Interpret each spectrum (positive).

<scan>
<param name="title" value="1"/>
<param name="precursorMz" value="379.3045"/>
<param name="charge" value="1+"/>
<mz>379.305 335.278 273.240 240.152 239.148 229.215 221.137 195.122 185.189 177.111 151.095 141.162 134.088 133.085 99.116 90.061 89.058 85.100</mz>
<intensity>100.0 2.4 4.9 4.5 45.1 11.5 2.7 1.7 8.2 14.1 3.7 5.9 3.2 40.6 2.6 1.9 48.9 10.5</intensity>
<annotation>"precursor" "" "C16H33O3+" "" "C10H23O6+" "C14H29O2+" "C10H21O5+" "" "C12H25O+" "C8H17O4+" "C6H15O4+" "C10H21+" "" "C6H13O3+" "C7H15+" "" "C4H9O2+" "C6H13+"</annotation>
</scan>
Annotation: C20H43O6+; most likely C20H42O6 as [M+H]+. No structure assigned. Class: Organooxygen compounds. Confidence 0.97. Observed at 483 s.
Chance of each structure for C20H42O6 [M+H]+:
  2-[2-[2-[2-(2-decoxyethoxy)ethoxy]ethoxy]ethoxy]ethanol, CCCCCCCCCCOCCOCCOCCOCCOCCO 0.43
  CCCCCCCCC(C)OCCOCCOCCOCCOCCO 0.17
  CCCCCCC(C)CCOCCOCCOCCOCCOCCO 0.04
  other 0.36

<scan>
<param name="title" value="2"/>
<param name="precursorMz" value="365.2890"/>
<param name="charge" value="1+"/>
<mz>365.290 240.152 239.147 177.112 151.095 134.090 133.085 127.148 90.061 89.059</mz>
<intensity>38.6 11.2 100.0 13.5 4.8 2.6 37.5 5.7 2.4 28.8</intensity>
<annotation>"precursor" "" "C10H23O6+" "" "C6H15O4+" "" "C6H13O3+" "C9H19+" "" "C4H9O2+"</annotation>
</scan>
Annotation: C19H41O6+; most likely C19H40O6 as [M+H]+. No structure assigned. Class: Organooxygen compounds. Confidence 0.99. Observed at 450 s.
Chance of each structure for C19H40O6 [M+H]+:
  3,6,9,12,15-Pentaoxatetracosan-1-ol, CCCCCCCCCOCCOCCOCCOCCOCCO 0.48
  CC(C)CCCCCCOCCOCCOCCOCCOCCO 0.06
  CCCCCC(C)CCOCCOCCOCCOCCOCCO 0.04
  CCCCCCC(C)COCCOCCOCCOCCOCCO 0.04
  other 0.38

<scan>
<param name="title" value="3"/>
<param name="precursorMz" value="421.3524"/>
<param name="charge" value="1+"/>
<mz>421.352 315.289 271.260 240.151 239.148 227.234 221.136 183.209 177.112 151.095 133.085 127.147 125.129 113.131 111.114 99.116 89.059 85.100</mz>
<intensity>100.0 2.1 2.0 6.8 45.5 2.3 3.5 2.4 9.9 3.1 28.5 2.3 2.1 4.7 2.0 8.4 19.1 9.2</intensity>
<annotation>"precursor" "" "" "" "C10H23O6+" "" "" "C13H27+" "" "C6H15O4+" "" "C9H19+" "" "C8H17+" "" "C7H15+" "" "C6H13+"</annotation>
</scan>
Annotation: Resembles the [M+H]+ spectrum of Laureth-5 (CCCCCCCCCCCCOCCOCCOCCOCCOCCO, m/z 407.3367); the precursor differs by +CH2. (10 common, 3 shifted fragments) Formula C23H48O6, [M+H]+. Probably one more CH2 (methylated form or homolog); the site is not known. The scaffold is a hypothesis. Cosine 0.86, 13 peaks. Observed at 539 s.

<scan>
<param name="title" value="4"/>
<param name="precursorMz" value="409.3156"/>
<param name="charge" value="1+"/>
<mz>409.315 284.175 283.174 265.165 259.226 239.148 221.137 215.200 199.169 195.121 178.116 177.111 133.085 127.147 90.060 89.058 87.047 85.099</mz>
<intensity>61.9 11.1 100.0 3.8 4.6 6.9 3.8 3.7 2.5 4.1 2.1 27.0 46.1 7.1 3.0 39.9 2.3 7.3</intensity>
<annotation>"precursor" "" "C12H27O7+" "" "" "C10H23O6+" "" "" "" "C8H19O5+" "" "C8H17O4+" "C6H13O3+" "C9H19+" "" "C4H9O2+" "" ""</annotation>
</scan>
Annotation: C21H45O7+; most likely C21H44O7 as [M+H]+. No structure assigned. Class: Organooxygen compounds. Confidence 0.93. Observed at 452 s.
Chance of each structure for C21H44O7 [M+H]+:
  CCCCCCCCCOCCOCCOCCOCCOCCOCCO 0.49
  other 0.51

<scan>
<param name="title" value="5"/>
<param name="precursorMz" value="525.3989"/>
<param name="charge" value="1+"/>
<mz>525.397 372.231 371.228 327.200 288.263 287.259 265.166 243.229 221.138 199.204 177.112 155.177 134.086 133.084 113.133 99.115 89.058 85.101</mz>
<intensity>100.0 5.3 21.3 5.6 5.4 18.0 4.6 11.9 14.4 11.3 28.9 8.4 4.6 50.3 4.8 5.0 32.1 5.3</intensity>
<annotation>"precursor" "" "" "C14H31O8+" "" "" "" "" "C10H21O5+" "C13H27O+" "C8H17O4+" "" "" "C6H13O3+" "" "" "" "C6H13+"</annotation>
</scan>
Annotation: The ion is C27H57O9+. This ion alone may not settle the call. Confidence 0.92. Observed at 507 s.

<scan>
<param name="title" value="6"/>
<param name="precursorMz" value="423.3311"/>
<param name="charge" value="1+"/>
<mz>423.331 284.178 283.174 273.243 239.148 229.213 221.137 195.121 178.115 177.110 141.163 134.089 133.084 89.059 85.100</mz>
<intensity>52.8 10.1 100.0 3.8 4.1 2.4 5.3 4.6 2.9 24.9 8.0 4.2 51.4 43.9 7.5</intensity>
<annotation>"precursor" "" "C12H27O7+" "" "" "" "C10H21O5+" "C8H19O5+" "" "C8H17O4+" "C10H21+" "" "C6H13O3+" "C4H9O2+" "C6H13+"</annotation>
</scan>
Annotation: C22H47O7+; most likely C22H46O7 as [M+H]+. No structure assigned. Class: Organooxygen compounds. Confidence 0.97. Observed at 482 s.
Chance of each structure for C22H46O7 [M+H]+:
  CCCCCCCCCCOCCOCCOCCOCCOCCOCCO 0.47
  CC(C)CCCCCCCOCCOCCOCCOCCOCCOCCO 0.04
  CCCCCC(CCC)COCCOCCOCCOCCOCCOCCO 0.04
  other 0.45

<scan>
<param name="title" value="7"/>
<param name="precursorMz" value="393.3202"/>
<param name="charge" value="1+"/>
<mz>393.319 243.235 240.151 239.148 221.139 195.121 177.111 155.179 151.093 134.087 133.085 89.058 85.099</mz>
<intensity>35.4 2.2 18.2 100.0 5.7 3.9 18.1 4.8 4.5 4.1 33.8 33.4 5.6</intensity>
<annotation>"precursor" "" "" "C10H23O6+" "" "" "" "C11H23+" "" "" "" "" ""</annotation>
</scan>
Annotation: C21H45O6+; most likely C21H44O6 as [M+H]+. No structure assigned. Class: Organooxygen compounds. Confidence 0.98. Observed at 509 s.
Chance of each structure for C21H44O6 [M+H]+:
  2-[2-[2-[2-(2-undecoxyethoxy)ethoxy]ethoxy]ethoxy]ethanol, CCCCCCCCCCCOCCOCCOCCOCCOCCO 0.18
  CCCCCCCCCC(C)OCCOCCOCCOCCOCCO 0.12
  other 0.70

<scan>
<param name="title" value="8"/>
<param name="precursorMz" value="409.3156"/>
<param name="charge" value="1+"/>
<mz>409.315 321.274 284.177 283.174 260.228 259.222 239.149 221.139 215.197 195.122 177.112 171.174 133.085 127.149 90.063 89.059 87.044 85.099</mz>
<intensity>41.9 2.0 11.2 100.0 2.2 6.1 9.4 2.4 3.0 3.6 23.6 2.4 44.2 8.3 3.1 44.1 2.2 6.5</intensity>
<annotation>"precursor" "" "" "C12H27O7+" "" "" "" "" "" "" "C8H17O4+" "" "C6H13O3+" "" "" "C4H9O2+" "" ""</annotation>
</scan>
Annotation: C21H45O7+; most likely C21H44O7 as [M+H]+. No structure assigned. Class: Organooxygen compounds. Confidence 0.99. Observed at 451 s.
Chance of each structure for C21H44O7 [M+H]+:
  CCCCCCCCCOCCOCCOCCOCCOCCOCCO 0.12
  other 0.88

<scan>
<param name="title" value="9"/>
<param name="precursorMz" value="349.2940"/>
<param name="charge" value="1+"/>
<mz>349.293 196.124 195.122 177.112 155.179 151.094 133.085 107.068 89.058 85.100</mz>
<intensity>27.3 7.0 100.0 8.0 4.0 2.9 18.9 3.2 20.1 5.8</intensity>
<annotation>"precursor" "" "C8H19O5+" "" "" "" "" "" "" "C6H13+"</annotation>
</scan>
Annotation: C19H41O5+; most likely C19H40O5 as [M+H]+. No structure assigned. Class: Organooxygen compounds. Confidence 0.98. Observed at 508 s.
Chance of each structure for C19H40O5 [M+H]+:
  2-[2-[2-(2-undecoxyethoxy)ethoxy]ethoxy]ethanol, CCCCCCCCCCCOCCOCCOCCOCCO 0.07
  2-[2-[2-(2-undecan-2-yloxyethoxy)ethoxy]ethoxy]ethanol, CCCCCCCCCC(C)OCCOCCOCCOCCO 0.06
  other 0.87

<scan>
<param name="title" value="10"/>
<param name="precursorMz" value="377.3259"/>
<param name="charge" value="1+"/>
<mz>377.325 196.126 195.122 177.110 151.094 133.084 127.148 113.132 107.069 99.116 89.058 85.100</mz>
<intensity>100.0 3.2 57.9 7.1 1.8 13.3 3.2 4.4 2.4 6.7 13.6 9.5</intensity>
<annotation>"precursor" "" "C8H19O5+" "" "" "" "C9H19+" "C8H17+" "C4H11O3+" "C7H15+" "" "C6H13+"</annotation>
</scan>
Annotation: C21H45O5+; most likely C21H44O5 as [M+H]+. No structure assigned. Class: Organooxygen compounds. Confidence 0.98. Observed at 536 s.
Chance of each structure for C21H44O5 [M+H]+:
  2-[2-[2-(2-tridecoxyethoxy)ethoxy]ethoxy]ethanol, CCCCCCCCCCCCCOCCOCCOCCOCCO 0.43
  2-[2-[2-[2-(11-methyldodecoxy)ethoxy]ethoxy]ethoxy]ethanol, CC(C)CCCCCCCCCCOCCOCCOCCOCCO 0.05
  other 0.52

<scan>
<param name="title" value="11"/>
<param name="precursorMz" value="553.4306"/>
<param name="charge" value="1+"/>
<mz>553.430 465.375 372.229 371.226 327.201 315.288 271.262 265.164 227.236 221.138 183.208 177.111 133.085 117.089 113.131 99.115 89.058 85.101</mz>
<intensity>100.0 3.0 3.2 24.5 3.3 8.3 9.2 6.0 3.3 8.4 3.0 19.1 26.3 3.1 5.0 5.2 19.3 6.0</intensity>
<annotation>"precursor" "C25H53O7+ (C4H8O2 lost)" "" "C16H35O9+" "" "C19H39O3+" "" "" "C15H31O+" "" "" "C8H17O4+" "C6H13O3+" "" "C8H17+" "" "C4H9O2+" "C6H13+"</annotation>
</scan>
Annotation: C29H61O9+; most likely C29H60O9 as [M+H]+. No structure assigned. Class: Organooxygen compounds. Confidence 0.98. Observed at 543 s.
Chance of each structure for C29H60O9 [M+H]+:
  CCCCCCCCCCCCCOCCOCCOCCOCCOCCOCCOCCOCCO 0.36
  CC(C)CCCCCCCCCCOCCOCCOCCOCCOCCOCCOCCOCCO 0.05
  other 0.59

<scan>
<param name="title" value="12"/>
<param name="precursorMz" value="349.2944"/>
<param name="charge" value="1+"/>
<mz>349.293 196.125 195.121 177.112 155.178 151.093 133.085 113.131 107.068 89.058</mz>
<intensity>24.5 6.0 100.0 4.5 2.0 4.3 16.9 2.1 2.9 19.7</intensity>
<annotation>"precursor" "" "C8H19O5+" "" "" "" "" "" "" ""</annotation>
</scan>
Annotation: C19H41O5+; most likely C19H40O5 as [M+H]+. No structure assigned. Class: Organooxygen compounds. Confidence 0.98. Observed at 510 s.
Chance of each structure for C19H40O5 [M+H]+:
  2-[2-[2-(2-undecoxyethoxy)ethoxy]ethoxy]ethanol, CCCCCCCCCCCOCCOCCOCCOCCO 0.07
  2-[2-[2-(2-undecan-2-yloxyethoxy)ethoxy]ethoxy]ethanol, CCCCCCCCCC(C)OCCOCCOCCOCCO 0.06
  other 0.87

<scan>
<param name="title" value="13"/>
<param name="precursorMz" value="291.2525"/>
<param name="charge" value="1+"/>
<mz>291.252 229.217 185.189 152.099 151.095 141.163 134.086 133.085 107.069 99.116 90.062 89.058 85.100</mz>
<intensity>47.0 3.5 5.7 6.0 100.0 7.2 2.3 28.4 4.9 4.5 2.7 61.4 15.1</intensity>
<annotation>"precursor" "" "C12H25O+" "" "C6H15O4+" "C10H21+" "" "" "" "C7H15+" "" "" "C6H13+"</annotation>
</scan>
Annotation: C16H35O4+; most likely C16H34O4 as [M+H]+. No structure assigned. Class: Organooxygen compounds. Confidence 0.96. Observed at 481 s.
Chance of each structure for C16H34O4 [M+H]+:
  2-[2-(2-decoxyethoxy)ethoxy]ethanol, CCCCCCCCCCOCCOCCOCCO 0.30
  2-[2-[2-(8-methylnonoxy)ethoxy]ethoxy]ethanol, CC(C)CCCCCCCOCCOCCOCCO 0.16
  2-[2-[2-(7-methylnonoxy)ethoxy]ethoxy]ethanol, CCC(C)CCCCCCOCCOCCOCCO 0.06
  2-[2-[2-(3-methylnonoxy)ethoxy]ethoxy]ethanol, CCCCCCC(C)CCOCCOCCOCCO 0.06
  other 0.42

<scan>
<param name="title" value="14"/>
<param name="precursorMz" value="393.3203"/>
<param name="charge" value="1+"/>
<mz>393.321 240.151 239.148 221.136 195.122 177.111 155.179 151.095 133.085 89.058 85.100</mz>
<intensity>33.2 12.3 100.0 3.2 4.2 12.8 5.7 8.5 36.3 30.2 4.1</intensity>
<annotation>"precursor" "" "C10H23O6+" "" "C8H19O5+" "" "C11H23+" "C6H15O4+" "" "" "C6H13+"</annotation>
</scan>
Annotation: C21H45O6+; most likely C21H44O6 as [M+H]+. No structure assigned. Class: Organooxygen compounds. Confidence 0.99. Observed at 511 s.
Chance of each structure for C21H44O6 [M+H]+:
  2-[2-[2-[2-(2-undecoxyethoxy)ethoxy]ethoxy]ethoxy]ethanol, CCCCCCCCCCCOCCOCCOCCOCCOCCO 0.18
  CCCCCCCCCC(C)OCCOCCOCCOCCOCCO 0.12
  other 0.70

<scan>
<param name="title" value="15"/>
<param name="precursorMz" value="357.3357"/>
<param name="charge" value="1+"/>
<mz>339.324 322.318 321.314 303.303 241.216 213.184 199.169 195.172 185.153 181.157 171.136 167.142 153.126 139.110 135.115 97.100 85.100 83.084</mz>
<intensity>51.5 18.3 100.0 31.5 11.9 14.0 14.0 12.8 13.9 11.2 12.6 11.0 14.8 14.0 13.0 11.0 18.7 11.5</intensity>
<annotation>"C22H43O2+ (H2O lost)" "" "C22H41O+ (2 H2O lost)" "C22H39+ (3 H2O lost)" "" "C13H25O2+" "" "C13H23O+" "C11H21O2+" "C12H21O+" "C10H19O2+" "C11H19O+" "C10H17O+" "C9H15O+" "C10H15+" "C7H13+" "C6H13+" ""</annotation>
</scan>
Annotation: The ion is C22H45O3+. Class: Fatty Acyls. Confidence 1.00. Observed at 630 s.

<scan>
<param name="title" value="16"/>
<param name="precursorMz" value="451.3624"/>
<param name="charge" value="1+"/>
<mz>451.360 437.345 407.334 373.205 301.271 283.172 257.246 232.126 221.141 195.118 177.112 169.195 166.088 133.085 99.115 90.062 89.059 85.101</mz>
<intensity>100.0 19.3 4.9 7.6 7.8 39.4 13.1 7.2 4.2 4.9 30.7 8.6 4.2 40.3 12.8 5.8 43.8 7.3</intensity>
<annotation>"precursor" "C23H49O7+ (CH2 lost)" "C22H47O6+ (C2H4O lost)" "" "C18H37O3+" "" "C16H33O2+" "" "" "" "" "C12H25+" "" "" "C7H15+" "" "" "C6H13+"</annotation>
</scan>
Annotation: C24H51O7+; most likely C24H50O7 as [M+H]+. No structure assigned. Class: Organooxygen compounds. Confidence 0.95. Observed at 521 s.
Chance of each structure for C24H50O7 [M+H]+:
  Hexaethylene glycol monododecyl ether, CCCCCCCCCCCCOCCOCCOCCOCCOCCOCCO 0.46
  other 0.54

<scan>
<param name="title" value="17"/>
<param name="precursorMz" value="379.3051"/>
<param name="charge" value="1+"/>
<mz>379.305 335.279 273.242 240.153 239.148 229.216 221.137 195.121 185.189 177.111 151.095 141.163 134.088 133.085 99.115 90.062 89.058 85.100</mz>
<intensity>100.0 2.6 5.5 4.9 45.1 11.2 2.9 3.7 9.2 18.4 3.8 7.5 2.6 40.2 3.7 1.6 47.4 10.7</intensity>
<annotation>"precursor" "" "" "" "C10H23O6+" "" "" "C8H19O5+" "" "C8H17O4+" "C6H15O4+" "C10H21+" "" "C6H13O3+" "C7H15+" "" "C4H9O2+" "C6H13+"</annotation>
</scan>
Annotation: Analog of Laureth-5 (CCCCCCCCCCCCOCCOCCOCCOCCOCCO); mass difference -28.0313, -C2H4. (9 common, 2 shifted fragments) That gives C20H42O6 ([M+H]+). Suggests C2H4 fewer (chain two carbons shorter). The link is tentative. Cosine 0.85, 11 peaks. Observed at 485 s.

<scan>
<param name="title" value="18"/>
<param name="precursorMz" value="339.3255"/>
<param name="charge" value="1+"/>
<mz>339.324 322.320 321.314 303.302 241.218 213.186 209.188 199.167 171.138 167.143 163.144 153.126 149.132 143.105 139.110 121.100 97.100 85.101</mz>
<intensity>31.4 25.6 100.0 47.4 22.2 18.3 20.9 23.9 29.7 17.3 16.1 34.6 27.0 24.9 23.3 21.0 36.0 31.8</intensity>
<annotation>"precursor" "" "C22H41O+ (H2O lost)" "C22H39+ (2 H2O lost)" "" "" "C14H25O+" "C12H23O2+" "" "" "" "C10H17O+" "C11H17+" "C8H15O2+" "C9H15O+" "C9H13+" "C7H13+" "C6H13+"</annotation>
</scan>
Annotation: The ion is C22H43O2+. Class: Fatty Acyls. Confidence 1.00. Possibly an in-source product of scan 15. Observed at 628 s.

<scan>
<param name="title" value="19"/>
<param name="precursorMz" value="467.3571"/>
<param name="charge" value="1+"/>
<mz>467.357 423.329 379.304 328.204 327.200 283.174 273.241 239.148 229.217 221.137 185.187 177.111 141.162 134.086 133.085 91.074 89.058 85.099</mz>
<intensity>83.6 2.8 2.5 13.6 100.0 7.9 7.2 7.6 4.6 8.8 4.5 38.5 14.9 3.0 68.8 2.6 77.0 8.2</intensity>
<annotation>"precursor" "" "" "" "C14H31O8+" "C12H27O7+" "C16H33O3+" "C10H23O6+" "" "C10H21O5+" "" "C8H17O4+" "" "" "C6H13O3+" "" "" ""</annotation>
</scan>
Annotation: C24H51O8+; most likely C24H50O8 as [M+H]+. No structure assigned. Class: Organooxygen compounds. Confidence 0.93. Observed at 484 s.
Chance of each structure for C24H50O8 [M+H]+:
  CCCCCCCCCCOCCOCCOCCOCCOCCOCCOCCO 0.30
  other 0.70

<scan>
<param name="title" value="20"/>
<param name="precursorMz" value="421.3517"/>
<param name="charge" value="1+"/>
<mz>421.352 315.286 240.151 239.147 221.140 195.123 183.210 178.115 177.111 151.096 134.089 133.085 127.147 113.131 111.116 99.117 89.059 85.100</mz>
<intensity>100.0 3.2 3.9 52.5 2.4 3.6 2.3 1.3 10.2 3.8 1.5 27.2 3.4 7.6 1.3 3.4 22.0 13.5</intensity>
<annotation>"precursor" "" "" "C10H23O6+" "" "" "C13H27+" "" "" "C6H15O4+" "" "" "C9H19+" "C8H17+" "C8H15+" "" "" "C6H13+"</annotation>
</scan>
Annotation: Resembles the [M+H]+ spectrum of Laureth-5 (CCCCCCCCCCCCOCCOCCOCCOCCOCCO, m/z 407.3367); the precursor differs by +CH2. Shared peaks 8, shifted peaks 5. Ion C23H49O6+, neutral C23H48O6. Reads as one more CH2 (methylated form or homolog). Treat the relationship as a lead only. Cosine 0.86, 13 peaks. Observed at 537 s.

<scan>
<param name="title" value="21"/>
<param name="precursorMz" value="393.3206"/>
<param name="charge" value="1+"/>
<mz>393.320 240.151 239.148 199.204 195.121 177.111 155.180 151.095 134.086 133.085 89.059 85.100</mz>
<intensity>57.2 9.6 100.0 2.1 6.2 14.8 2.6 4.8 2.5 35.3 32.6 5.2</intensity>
<annotation>"precursor" "" "C10H23O6+" "" "C8H19O5+" "" "" "C6H15O4+" "" "" "" "C6H13+"</annotation>
</scan>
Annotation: C21H45O6+; most likely C21H44O6 as [M+H]+. No structure assigned. Class: Organooxygen compounds. Confidence 0.99. Observed at 512 s.
Chance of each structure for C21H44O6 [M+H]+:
  2-[2-[2-[2-(2-undecoxyethoxy)ethoxy]ethoxy]ethoxy]ethanol, CCCCCCCCCCCOCCOCCOCCOCCOCCO 0.18
  CCCCCCCCCC(C)OCCOCCOCCOCCOCCO 0.12
  other 0.70

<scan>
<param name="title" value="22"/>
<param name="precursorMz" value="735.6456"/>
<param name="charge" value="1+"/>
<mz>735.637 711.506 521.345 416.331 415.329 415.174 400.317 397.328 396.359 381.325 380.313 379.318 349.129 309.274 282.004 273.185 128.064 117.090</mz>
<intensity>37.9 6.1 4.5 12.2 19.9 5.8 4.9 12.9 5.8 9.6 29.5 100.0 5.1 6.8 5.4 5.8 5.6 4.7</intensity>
<annotation>"precursor" "" "" "" "" "" "" "C24H45O4+" "" "" "" "C24H43O3+" "" "C18H38NaO2+" "" "" "" "C6H13O2+"</annotation>
</scan>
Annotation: The ion is C44H88NaO6+. This ion alone may not settle the call. Confidence 0.95. Observed at 630 s.

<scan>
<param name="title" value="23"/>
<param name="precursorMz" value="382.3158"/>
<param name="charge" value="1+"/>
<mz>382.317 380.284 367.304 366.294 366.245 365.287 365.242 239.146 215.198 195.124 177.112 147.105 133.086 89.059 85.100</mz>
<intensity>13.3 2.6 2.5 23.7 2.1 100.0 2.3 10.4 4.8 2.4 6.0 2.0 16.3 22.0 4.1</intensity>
<annotation>"precursor" "" "" "" "" "C19H41O6+ (NH3 lost)" "" "C10H23O6+" "" "" "C8H17O4+" "" "C6H13O3+" "C4H9O2+" "C6H13+"</annotation>
</scan>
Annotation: C19H44NO6+; most likely C19H40O6 as [M+NH4]+. No structure assigned. Class: Organooxygen compounds. Confidence 0.97. Observed at 455 s.
Chance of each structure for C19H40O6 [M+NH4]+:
  CC(C)CCCCCCOCCOCCOCCOCCOCCO 0.10
  3,6,9,12,15-Pentaoxatetracosan-1-ol, CCCCCCCCCOCCOCCOCCOCCOCCO 0.06
  CCC(C)CCCCCOCCOCCOCCOCCOCCO 0.06
  other 0.78

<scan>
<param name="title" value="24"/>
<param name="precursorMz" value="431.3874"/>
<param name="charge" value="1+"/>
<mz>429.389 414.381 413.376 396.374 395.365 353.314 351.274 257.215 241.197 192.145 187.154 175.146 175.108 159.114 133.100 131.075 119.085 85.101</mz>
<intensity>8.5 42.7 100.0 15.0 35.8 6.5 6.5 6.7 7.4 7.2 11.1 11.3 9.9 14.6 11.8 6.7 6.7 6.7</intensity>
<annotation>"" "" "C29H49O+ (H2O lost)" "C29H48+•" "C29H47+ (2 H2O lost)" "" "" "" "" "" "" "C13H19+" "" "" "C10H13+" "" "C9H11+" "C6H13+"</annotation>
</scan>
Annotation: The ion is C29H51O2+. Confidence 0.99. Observed at 649 s.

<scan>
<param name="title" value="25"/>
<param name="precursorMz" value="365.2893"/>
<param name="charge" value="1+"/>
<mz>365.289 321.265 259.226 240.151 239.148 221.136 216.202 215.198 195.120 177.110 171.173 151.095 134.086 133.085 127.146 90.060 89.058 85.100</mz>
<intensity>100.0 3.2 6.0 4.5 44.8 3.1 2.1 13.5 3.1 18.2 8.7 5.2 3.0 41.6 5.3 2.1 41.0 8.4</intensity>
<annotation>"precursor" "" "C15H31O3+" "" "C10H23O6+" "" "" "C13H27O2+" "" "C8H17O4+" "C11H23O+" "C6H15O4+" "" "C6H13O3+" "C9H19+" "" "C4H9O2+" "C6H13+"</annotation>
</scan>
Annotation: C19H41O6+; most likely C19H40O6 as [M+H]+. No structure assigned. Class: Organooxygen compounds. Confidence 0.99. Observed at 452 s.
Chance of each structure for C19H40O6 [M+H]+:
  3,6,9,12,15-Pentaoxatetracosan-1-ol, CCCCCCCCCOCCOCCOCCOCCOCCO 0.48
  CC(C)CCCCCCOCCOCCOCCOCCOCCO 0.06
  CCCCCC(C)CCOCCOCCOCCOCCOCCO 0.04
  CCCCCCC(C)COCCOCCOCCOCCOCCO 0.04
  other 0.38

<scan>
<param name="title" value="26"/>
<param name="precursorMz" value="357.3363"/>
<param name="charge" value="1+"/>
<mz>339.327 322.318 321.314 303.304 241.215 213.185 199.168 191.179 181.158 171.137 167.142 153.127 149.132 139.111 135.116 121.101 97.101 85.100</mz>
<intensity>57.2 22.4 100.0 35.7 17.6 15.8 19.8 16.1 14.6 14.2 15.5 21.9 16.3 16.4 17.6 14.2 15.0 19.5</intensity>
<annotation>"" "" "C22H41O+ (2 H2O lost)" "" "C15H29O2+" "" "C12H23O2+" "C14H23+" "C12H21O+" "C10H19O2+" "C11H19O+" "" "C11H17+" "C9H15O+" "C10H15+" "" "C7H13+" "C6H13+"</annotation>
</scan>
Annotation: C22H45O3+; most likely C22H44O3 as [M+H]+. No structure assigned. Class: Fatty Acyls. Confidence 0.99. Observed at 628 s.

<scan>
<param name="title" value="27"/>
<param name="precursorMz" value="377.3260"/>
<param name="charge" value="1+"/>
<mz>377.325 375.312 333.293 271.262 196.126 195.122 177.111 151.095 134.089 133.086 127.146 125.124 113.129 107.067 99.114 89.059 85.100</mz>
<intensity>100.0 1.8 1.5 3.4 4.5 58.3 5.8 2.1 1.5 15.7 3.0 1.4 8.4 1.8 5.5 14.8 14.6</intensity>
<annotation>"precursor" "" "" "C17H35O2+" "" "C8H19O5+" "" "" "" "" "C9H19+" "" "" "" "" "" "C6H13+"</annotation>
</scan>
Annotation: C21H45O5+; most likely C21H44O5 as [M+H]+. No structure assigned. Class: Organooxygen compounds. Confidence 0.97. Observed at 531 s.
Chance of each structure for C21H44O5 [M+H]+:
  2-[2-[2-(2-tridecoxyethoxy)ethoxy]ethoxy]ethanol, CCCCCCCCCCCCCOCCOCCOCCOCCO 0.43
  2-[2-[2-[2-(11-methyldodecoxy)ethoxy]ethoxy]ethoxy]ethanol, CC(C)CCCCCCCCCCOCCOCCOCCOCCO 0.05
  other 0.52

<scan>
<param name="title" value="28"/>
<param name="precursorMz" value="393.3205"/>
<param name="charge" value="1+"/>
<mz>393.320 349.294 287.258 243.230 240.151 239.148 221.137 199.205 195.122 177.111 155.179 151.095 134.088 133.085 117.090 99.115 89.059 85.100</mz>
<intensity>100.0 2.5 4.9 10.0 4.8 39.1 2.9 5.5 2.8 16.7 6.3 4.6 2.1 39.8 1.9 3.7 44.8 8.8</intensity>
<annotation>"precursor" "" "" "C15H31O2+" "" "C10H23O6+" "" "" "C8H19O5+" "" "C11H23+" "C6H15O4+" "" "" "C6H13O2+" "C7H15+" "" "C6H13+"</annotation>
</scan>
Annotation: C21H45O6+; most likely C21H44O6 as [M+H]+. No structure assigned. Class: Organooxygen compounds. Confidence 0.94. Observed at 514 s.
Chance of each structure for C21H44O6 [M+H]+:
  2-[2-[2-[2-(2-undecoxyethoxy)ethoxy]ethoxy]ethoxy]ethanol, CCCCCCCCCCCOCCOCCOCCOCCOCCO 0.18
  CCCCCCCCCC(C)OCCOCCOCCOCCOCCO 0.12
  other 0.70

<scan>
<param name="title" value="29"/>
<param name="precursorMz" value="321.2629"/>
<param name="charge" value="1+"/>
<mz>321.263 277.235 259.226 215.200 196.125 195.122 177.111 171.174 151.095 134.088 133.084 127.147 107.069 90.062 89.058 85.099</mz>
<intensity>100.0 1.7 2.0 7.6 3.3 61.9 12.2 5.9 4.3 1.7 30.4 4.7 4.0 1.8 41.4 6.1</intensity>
<annotation>"precursor" "" "" "C13H27O2+" "" "C8H19O5+" "" "C11H23O+" "C6H15O4+" "" "" "C9H19+" "C4H11O3+" "" "" ""</annotation>
</scan>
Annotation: C17H37O5+; most likely C17H36O5 as [M+H]+. No structure assigned. Class: Organooxygen compounds. Confidence 0.97. Observed at 452 s.
Chance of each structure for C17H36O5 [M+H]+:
  2-[2-[2-(2-nonoxyethoxy)ethoxy]ethoxy]ethanol, CCCCCCCCCOCCOCCOCCOCCO 0.49
  2-[2-[2-[2-(7-methyloctoxy)ethoxy]ethoxy]ethoxy]ethanol, CC(C)CCCCCCOCCOCCOCCOCCO 0.04
  2-[2-[2-[2-(2-methyloctoxy)ethoxy]ethoxy]ethoxy]ethanol, CCCCCCC(C)COCCOCCOCCOCCO 0.04
  2-[2-[2-[2-(3-methyloctoxy)ethoxy]ethoxy]ethoxy]ethanol, CCCCCC(C)CCOCCOCCOCCOCCO 0.04
  2-[2-[2-[2-(6-methyloctoxy)ethoxy]ethoxy]ethoxy]ethanol, CCC(C)CCCCCOCCOCCOCCOCCO 0.03
  other 0.36

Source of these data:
Species named by the depositors: Sediment community
Instrument: maXis
Extract: methanol
Method: maXis
Material: sediment extract
Title: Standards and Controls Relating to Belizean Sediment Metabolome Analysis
